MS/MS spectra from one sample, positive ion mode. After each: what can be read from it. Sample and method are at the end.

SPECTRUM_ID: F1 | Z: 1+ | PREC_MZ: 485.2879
* 155.011 | 55 "C3H8O5P+"
* 313.274 | 999 "C19H37O3+"
* 314.278 | 180
* 315.277 | 34
* 393.244 | 35
* 449.270 | 107
* 467.276 | 80
Assignment: LPG 16:0, C22H45O9P, [M+H]+ (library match). Eluted at 453 s.

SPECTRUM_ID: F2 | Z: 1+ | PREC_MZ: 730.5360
* 184.075 | 999 "C12H10NO+"
* 185.074 | 55
* 339.298 | 56
* 586.529 | 38
* 589.520 | 66 "C38H69O4+"
* 590.526 | 63 "C34H73NO4P+"
* 727.547 | 73
* 728.571 | 52
* 730.546 | 198 "precursor"
Assignment: Ion formula C40H77NO8P+; adduct and structure open. Likely class: Glycerophospholipids. Estimated probability 1.00. Eluted at 638 s.

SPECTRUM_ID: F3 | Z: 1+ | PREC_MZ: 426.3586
* 83.085 | 7
* 85.028 | 192 "C4H5O2+"
* 86.032 | 17
* 107.085 | 7
* 144.104 | 32
* 247.247 | 6
* 265.254 | 13
* 311.222 | 7
* 367.288 | 26
* 426.359 | 999 "precursor"
Assignment: Ion formula C25H48NO4+; adduct and structure open. Estimated probability 1.00. Eluted at 474 s.

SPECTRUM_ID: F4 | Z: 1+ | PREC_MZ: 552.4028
* 86.098 | 46
* 104.108 | 292 "C5H14NO+"
* 125.000 | 48 "C2H6O4P+"
* 184.073 | 870 "C5H15NO4P+"
* 185.079 | 46
* 220.177 | 50
* 271.283 | 47
* 369.341 | 86
* 534.400 | 57
* 549.350 | 60
* 549.474 | 237
* 550.394 | 42
* 550.473 | 44
* 552.401 | 999
Assignment: lysophosphatidylcholine; LPC 20:0; C28H58NO7P; [M+H]+. Eluted at 550 s.

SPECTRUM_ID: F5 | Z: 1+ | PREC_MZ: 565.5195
* 83.086 | 113 "C6H11+"
* 97.101 | 103 "C7H13+"
* 135.118 | 84 "C10H15+"
* 139.113 | 75
* 149.134 | 106
* 185.154 | 74 "C11H21O2+"
* 199.172 | 66
* 247.243 | 251 "C18H31+"
* 265.253 | 999 "C18H33O+"
* 266.256 | 201
* 283.264 | 799 "C18H35O2+"
* 284.266 | 126
* 529.498 | 148 "C36H65O2+ (loss of 2 H2O)"
* 547.507 | 132 "C36H67O3+ (loss of H2O)"
Assignment: Ion formula C36H69O4+; adduct and structure open. Likely class: Fatty Acyls. Estimated probability 1.00. Eluted at 614 s.

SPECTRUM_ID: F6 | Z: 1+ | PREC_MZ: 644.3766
* 124.076 | 76 "C7H10NO+"
* 140.071 | 121 "C7H10NO2+"
* 152.070 | 194 "C8H10NO2+"
* 188.091 | 360 "C8H14NO4+"
* 189.093 | 89
* 294.074 | 71 "C10H17NO7P+"
* 341.305 | 716 "C21H41O3+"
* 342.311 | 100
* 542.321 | 104
* 560.339 | 355
* 561.340 | 131
* 608.353 | 177 "C29H55NO10P+ (loss of 2 H2O)"
* 626.367 | 219 "C29H57NO11P+ (loss of H2O)"
* 644.380 | 999 "precursor"
Assignment: Likely formula C29H58NO12P ([M+H]+, ion C29H59NO12P+). Likely class: Glycerophospholipids. Estimated probability 0.92. Eluted at 465 s.
Chance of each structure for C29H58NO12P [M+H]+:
0.18 CCCCCCCCCCCCCCCCCC(=O)OCC(O)COP(=O)(O)OCCNCC1(O)OCC(O)C(O)C1O
0.17 CCCCCCCCCCCCCCCCCC(=O)OC(CO)COP(=O)(O)OCCNCC1(O)OCC(O)C(O)C1O
0.65 something else

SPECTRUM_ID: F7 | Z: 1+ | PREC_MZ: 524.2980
* 86.096 | 36
* 88.040 | 117 "C3H6NO2+"
* 106.050 | 85 "C3H8NO3+"
* 155.011 | 81 "C3H8O5P+"
* 184.074 | 999 "C5H15NO4P+"
* 185.079 | 63
* 339.290 | 482 "C21H39O3+"
* 340.292 | 124
* 352.285 | 73 "C21H38NO3+"
* 419.257 | 112 "C21H40O6P+"
* 475.215 | 30
* 506.288 | 68 "C24H45NO8P+ (loss of H2O)"
* 522.355 | 501
* 524.298 | 220 "precursor"
Assignment: Likely formula C24H46NO9P ([M+H]+, ion C24H47NO9P+). Estimated probability 0.99. Eluted at 444 s.

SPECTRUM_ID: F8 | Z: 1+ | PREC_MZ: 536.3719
* 165.167 | 110
* 216.974 | 89
* 251.145 | 81
* 264.712 | 120
* 321.311 | 104
* 362.251 | 91
* 362.756 | 164
* 365.327 | 115
* 371.261 | 196
* 389.272 | 94
* 395.352 | 566 "C25H47O3+"
* 396.361 | 230
* 518.367 | 146
* 536.374 | 999 "precursor"
Assignment: LPE 22:1, C27H54NO7P, [M+H]+; lysophosphatidylethanolamine by its class-specific fragments. Eluted at 549 s.

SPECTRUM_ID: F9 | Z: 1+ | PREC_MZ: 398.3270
* 83.086 | 17 "C6H11+"
* 85.028 | 290 "C4H5O2+"
* 86.035 | 27
* 125.133 | 16 "C9H17+"
* 163.146 | 17
* 184.075 | 18
* 219.213 | 23
* 238.005 | 20
* 241.116 | 15
* 339.259 | 48
* 364.735 | 17
* 387.117 | 17
* 396.279 | 18
* 398.326 | 999 "precursor"
Assignment: Ion formula C23H44NO4+; adduct and structure open. Likely class: Fatty Acyls. Estimated probability 0.98. Eluted at 422 s.

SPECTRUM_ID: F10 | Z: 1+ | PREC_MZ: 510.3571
* 184.066 | 228
* 264.275 | 414
* 307.123 | 194
* 325.202 | 190
* 338.343 | 175 "C22H44NO+"
* 341.308 | 175 "C24H39N+•"
* 362.261 | 186
* 369.334 | 448 "C23H45O3+"
* 370.332 | 213 "C22H44NO3+"
* 371.272 | 570
* 380.274 | 479
* 381.010 | 182
* 492.338 | 262
* 510.361 | 999 "precursor"
Assignment: Level 3: LPE 20:0 | C25H52NO7P | [M+H]+. Branching and the place of the chain on the backbone are not determined. Eluted at 541 s.

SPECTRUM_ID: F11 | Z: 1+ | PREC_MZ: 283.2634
* 83.084 | 174
* 97.101 | 144 "C7H13+"
* 135.120 | 190
* 139.113 | 161
* 149.131 | 178
* 157.122 | 225 "C9H17O2+"
* 163.147 | 209
* 167.143 | 200 "C11H19O+"
* 181.160 | 149
* 185.156 | 144
* 247.241 | 545 "C18H31+ (loss of 2 H2O)"
* 265.253 | 999 "C18H33O+ (loss of H2O)"
* 266.256 | 158
* 283.264 | 413 "precursor"
Assignment: Ion formula C18H35O2+; adduct and structure open. Estimated probability 1.00. Eluted at 615 s.

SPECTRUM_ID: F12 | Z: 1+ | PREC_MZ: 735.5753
* 184.073 | 224 "C9H12O4+•"
* 379.282 | 999 "C21H40NaO4+"
* 380.285 | 209
* 732.558 | 31
Assignment: Ion formula C42H80NaO8+; adduct and structure open. Likely class: Glycerolipids. Estimated probability 0.95. Eluted at 570 s.

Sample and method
Sample origin: Mus musculus
MS platform: maXis
Treatment: poly I:C, Streptococcus
Material: fetal intestine
Title: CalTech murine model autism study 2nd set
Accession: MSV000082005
